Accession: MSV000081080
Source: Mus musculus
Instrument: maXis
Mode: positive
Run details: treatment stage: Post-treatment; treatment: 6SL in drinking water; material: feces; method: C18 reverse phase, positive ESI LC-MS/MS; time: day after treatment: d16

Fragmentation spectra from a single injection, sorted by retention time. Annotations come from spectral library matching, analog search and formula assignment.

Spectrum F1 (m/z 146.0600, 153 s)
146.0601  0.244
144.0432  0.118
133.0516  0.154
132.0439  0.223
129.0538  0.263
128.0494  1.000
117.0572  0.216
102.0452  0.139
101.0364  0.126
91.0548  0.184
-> Composition C9H8NO+; not identified further.

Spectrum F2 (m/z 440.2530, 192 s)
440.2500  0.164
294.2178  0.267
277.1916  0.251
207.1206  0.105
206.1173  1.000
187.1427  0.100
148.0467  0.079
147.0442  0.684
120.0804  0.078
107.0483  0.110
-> Likely formula C25H33N3O4 ([M+H]+, ion C25H34N3O4+).
Ranked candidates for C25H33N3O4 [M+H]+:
NCCCCN(CCCNC(=O)CCc1ccc(O)cc1)C(=O)C=Cc1ccc(O)cc1 (in silico): 0.13
O=C(C=Cc1ccc(O)cc1)NCCCCNCCCNC(=O)CCc1ccc(O)cc1 (in silico): 0.09
none of these: 0.78

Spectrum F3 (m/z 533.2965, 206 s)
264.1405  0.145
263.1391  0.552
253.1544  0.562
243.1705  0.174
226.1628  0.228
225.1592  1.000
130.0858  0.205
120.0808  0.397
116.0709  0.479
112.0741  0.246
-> Likely formula C27H40N4O7 ([M+H]+, ion C27H41N4O7+).

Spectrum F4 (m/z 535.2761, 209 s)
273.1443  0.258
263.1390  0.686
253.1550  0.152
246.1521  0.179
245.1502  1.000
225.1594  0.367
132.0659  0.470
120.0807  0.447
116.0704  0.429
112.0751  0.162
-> Likely formula C26H38N4O8 ([M+H]+, ion C26H39N4O8+).

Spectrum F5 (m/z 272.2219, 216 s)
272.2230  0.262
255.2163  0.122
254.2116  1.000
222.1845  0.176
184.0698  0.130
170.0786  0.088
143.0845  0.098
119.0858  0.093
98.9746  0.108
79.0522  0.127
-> Composition C15H30NO3+; not identified further.

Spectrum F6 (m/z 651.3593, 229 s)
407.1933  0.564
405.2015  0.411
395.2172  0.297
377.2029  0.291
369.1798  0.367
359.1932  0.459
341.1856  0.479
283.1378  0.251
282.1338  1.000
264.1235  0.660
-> Likely formula C32H50N4O10 ([M+H]+, ion C32H51N4O10+).

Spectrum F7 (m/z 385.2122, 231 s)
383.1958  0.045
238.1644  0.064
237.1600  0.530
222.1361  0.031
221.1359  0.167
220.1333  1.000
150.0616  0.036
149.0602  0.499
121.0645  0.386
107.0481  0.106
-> Composition C22H29N2O4+; not identified further.

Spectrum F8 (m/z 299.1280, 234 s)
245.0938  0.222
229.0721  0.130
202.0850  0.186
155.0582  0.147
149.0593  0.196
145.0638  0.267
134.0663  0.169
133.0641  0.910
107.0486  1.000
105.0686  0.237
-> Composition C18H19O4+; not identified further.
Ranked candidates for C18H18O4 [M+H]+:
Enterolactone, O=C1OCC(Cc2cccc(O)c2)C1Cc1cccc(O)c1: 0.21
3,4-bis[(4-hydroxyphenyl)methyl]oxolan-2-one, O=C1OCC(Cc2ccc(O)cc2)C1Cc1ccc(O)cc1: 0.04
none of these: 0.75

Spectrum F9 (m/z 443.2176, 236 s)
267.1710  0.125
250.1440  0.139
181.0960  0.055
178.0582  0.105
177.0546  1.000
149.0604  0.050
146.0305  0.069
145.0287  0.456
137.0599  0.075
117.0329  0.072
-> Composition C24H31N2O6+; not identified further.

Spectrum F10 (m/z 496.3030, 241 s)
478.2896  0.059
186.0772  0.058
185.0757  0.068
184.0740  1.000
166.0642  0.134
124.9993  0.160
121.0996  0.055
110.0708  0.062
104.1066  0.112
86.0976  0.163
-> Likely formula C23H46NO8P ([M+H]+, ion C23H47NO8P+). Likely class: Glycerophospholipids.

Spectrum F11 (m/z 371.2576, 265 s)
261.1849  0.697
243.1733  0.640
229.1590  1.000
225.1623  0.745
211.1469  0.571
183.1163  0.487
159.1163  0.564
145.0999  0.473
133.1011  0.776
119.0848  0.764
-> Composition C24H35O3+; not identified further.
Ranked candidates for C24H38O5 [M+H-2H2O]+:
3-Dehydrocholic acid, CC(CCC(=O)O)C1CCC2C3C(O)CC4CC(=O)CCC4(C)C3CC(O)C12C: 0.08
CC(CCC(=O)O)C1CCC2C3CCC4CC(O)CC(=O)C4(C)C3CC(O)C12C: 0.07
none of these: 0.85

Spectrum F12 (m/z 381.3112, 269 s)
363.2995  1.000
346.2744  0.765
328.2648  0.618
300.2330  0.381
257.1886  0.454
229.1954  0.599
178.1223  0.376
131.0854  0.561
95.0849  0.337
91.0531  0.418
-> Best ion formula, uncertain: C22H41N2O3+.

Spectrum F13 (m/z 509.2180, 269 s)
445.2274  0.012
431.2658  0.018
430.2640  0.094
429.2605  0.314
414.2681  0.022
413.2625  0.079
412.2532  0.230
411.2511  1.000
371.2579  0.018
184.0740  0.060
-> Likely formula C24H38O8S ([M+Na]+, ion C24H38NaO8S+). Likely class: Steroids and steroid derivatives.
Ranked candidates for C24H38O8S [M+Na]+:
CC(CCC(=O)O)C1CCC2C3C(O)CC4CC(OS(=O)(=O)O)CCC4(C)C3CC(=O)C12C (in silico): 0.13
CC(CCC(=O)O)C1CCC2C3C(OS(=O)(=O)O)CC4CC(=O)CCC4(C)C3CC(O)C12C: 0.13
CC(CCC(=O)O)C1CCC2C3C(=O)CC4CC(O)CCC4(C)C3CC(OS(=O)(=O)O)C12C (in silico): 0.03
none of these: 0.71

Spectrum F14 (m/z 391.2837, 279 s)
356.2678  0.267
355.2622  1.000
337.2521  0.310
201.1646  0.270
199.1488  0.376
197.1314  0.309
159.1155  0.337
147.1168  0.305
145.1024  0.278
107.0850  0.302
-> Composition C24H39O4+; not identified further.
Ranked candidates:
Apocholic acid, CC(CCC(=O)O)C1CCC2=C3CCC4CC(O)CCC4(C)C3CC(O)C21C as [M+H]+: 0.30
cholic acid, CC(CCC(=O)O)C1CCC2C3C(O)CC4CC(O)CCC4(C)C3CC(O)C12C as [M+H-H2O]+: 0.11
3a,7k-chenodeoxy-cholic-acid, CC(CCC(=O)O)C1CCC2C3C(=O)CC4CC(O)CCC4(C)C3CCC12C as [M+H]+: 0.07
3beta,6beta-Dihydroxychol-4-en-24-oic Acid, CC(CCC(=O)O)C1CCC2C3CC(O)C4=CC(O)CCC4(C)C3CCC12C as [M+H]+: 0.05
3alpha,12alpha,15alpha-Trihydroxy-5beta-cholan-24-oic Acid, CC(CCC(=O)O)C1CC(O)C2C3CCC4CC(O)CCC4(C)C3CC(O)C12C as [M+H-H2O]+: 0.04
none of these: 0.43

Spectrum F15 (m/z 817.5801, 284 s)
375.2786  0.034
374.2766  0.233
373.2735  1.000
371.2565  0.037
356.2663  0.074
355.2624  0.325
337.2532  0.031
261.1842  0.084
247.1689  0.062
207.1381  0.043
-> Composition C48H81O10+; not identified further.
Ranked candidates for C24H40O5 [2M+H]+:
cholic acid, CC(CCC(=O)O)C1CCC2C3C(O)CC4CC(O)CCC4(C)C3CC(O)C12C: 0.30
none of these: 0.70

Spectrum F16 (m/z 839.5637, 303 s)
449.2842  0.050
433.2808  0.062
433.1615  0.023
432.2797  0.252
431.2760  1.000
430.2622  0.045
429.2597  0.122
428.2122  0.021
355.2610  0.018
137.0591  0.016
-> Composition C48H80NaO10+; not identified further. Likely class: Steroids and steroid derivatives.

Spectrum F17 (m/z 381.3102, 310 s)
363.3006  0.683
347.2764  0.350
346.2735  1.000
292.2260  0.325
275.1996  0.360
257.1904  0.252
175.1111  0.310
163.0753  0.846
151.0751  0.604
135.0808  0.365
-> Best ion formula, uncertain: C22H41N2O3+.

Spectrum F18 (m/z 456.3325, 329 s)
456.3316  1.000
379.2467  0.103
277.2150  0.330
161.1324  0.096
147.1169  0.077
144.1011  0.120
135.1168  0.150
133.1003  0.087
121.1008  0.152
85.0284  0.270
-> Fragments are those of a acylcarnitine. Mass fits CAR 18:2;O2, C25H45NO6, as [M+H]+. Only the carbons, unsaturation and extra oxygens of the chain are known.

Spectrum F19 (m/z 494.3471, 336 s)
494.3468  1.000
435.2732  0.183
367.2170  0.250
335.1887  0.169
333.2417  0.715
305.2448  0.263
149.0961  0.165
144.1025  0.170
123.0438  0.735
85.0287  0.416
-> Lipid: CAR 21:4;O2 (C28H47NO6, [M+H]+).

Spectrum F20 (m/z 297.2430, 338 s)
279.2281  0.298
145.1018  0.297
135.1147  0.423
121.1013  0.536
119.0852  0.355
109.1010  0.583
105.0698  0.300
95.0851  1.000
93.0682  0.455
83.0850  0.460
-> Composition C18H33O3+; not identified further.

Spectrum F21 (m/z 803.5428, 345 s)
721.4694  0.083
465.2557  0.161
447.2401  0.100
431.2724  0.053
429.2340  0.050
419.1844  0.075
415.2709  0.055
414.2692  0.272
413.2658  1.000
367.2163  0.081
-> Composition C48H76NaO8+; not identified further. Likely class: Steroids and steroid derivatives.

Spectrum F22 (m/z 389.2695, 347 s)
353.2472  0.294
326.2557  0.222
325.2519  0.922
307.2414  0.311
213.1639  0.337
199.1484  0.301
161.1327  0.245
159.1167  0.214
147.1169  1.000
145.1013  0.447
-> Composition C24H37O4+; not identified further. Likely class: Steroids and steroid derivatives.

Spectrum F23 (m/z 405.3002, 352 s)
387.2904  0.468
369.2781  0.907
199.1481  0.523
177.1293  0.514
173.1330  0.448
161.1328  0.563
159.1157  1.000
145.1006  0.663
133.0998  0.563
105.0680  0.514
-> Composition C25H41O4+; not identified further.

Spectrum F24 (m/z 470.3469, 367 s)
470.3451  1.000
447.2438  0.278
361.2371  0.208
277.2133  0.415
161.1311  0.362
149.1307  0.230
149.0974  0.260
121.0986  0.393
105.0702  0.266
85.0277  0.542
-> Lipid: CAR 19:2;O2 (C26H47NO6, [M+H]+).

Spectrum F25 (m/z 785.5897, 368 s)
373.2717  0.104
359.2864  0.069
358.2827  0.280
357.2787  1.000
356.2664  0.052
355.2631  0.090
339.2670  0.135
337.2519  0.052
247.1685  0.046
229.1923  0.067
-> Composition C48H81O8+; not identified further.
Ranked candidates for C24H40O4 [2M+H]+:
Deoxycholic acid, CC(CCC(=O)O)C1CCC2C3CCC4CC(O)CCC4(C)C3CC(O)C12C: 0.30
ChenoDeoxyCholic acid, CC(CCC(=O)O)C1CCC2C3C(O)CC4CC(O)CCC4(C)C3CCC12C: 0.13
Hyodeoxycholic acid, CC(CCC(=O)O)C1CCC2C3CC(O)C4CC(O)CCC4(C)C3CCC12C: 0.05
CC(CCC(=O)O)C1CCC2C3CCC4CC(O)CCC4(C)C3C(O)CC12C: 0.04
1beta,3alpha-Dihydroxy-5beta-cholan-24-oic Acid, CC(CCC(=O)O)C1CCC2C3CCC4CC(O)CC(O)C4(C)C3CCC12C: 0.03
none of these: 0.45

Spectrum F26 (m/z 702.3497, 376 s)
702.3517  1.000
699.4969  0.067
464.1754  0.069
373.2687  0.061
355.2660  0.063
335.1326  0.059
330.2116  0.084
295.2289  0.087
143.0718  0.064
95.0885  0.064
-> Formula C37H42F3N9O2 ([M+H]+), rings plus double bonds: 20. No structure assigned.

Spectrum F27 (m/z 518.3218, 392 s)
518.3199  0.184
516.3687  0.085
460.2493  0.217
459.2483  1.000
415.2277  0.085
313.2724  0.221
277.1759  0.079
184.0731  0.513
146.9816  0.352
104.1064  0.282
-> [M+Na]+ of LPC 16:0, C24H50NO7P.

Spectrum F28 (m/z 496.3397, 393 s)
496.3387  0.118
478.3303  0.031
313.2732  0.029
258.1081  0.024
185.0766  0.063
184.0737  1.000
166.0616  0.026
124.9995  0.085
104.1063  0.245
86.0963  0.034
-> [M+H]+ of LPC 16:0, C24H50NO7P (rule-based lipid annotation). The spectrum gives chain length, not branching or attachment site.

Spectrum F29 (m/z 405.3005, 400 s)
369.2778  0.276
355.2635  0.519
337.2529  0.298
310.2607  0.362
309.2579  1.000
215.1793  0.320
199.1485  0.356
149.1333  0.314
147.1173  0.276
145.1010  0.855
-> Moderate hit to methyl (3alpha)-3-hydroxy-12-oxocholan-24-oate, COC(=O)CCC(C)C1CCC2C3CCC4CC(O)CCC4(C)C3CC(=O)C12C; C25H40O4 as [M+H]+. The formula is firmer than the structure.

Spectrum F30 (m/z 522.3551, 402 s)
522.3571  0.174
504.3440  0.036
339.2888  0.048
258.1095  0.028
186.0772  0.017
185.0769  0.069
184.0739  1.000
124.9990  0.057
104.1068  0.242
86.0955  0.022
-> [M+H]+ of LPC 18:1, C26H52NO7P (rule-based lipid annotation). The chain is known only by its carbons and double bonds.

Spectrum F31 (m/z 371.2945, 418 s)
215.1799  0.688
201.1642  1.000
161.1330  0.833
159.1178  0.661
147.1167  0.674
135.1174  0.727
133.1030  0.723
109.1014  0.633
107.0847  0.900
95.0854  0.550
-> Composition C25H39O2+; not identified further. Likely class: Steroids and steroid derivatives.

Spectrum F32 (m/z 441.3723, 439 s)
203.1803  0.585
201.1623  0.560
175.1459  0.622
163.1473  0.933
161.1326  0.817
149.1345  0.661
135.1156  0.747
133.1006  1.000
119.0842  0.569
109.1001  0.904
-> Composition C30H49O2+; not identified further.

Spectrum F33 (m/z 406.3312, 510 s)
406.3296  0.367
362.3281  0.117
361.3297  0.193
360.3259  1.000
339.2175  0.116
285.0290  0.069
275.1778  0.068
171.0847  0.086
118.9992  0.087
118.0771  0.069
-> Composition C25H44NO3+; not identified further.
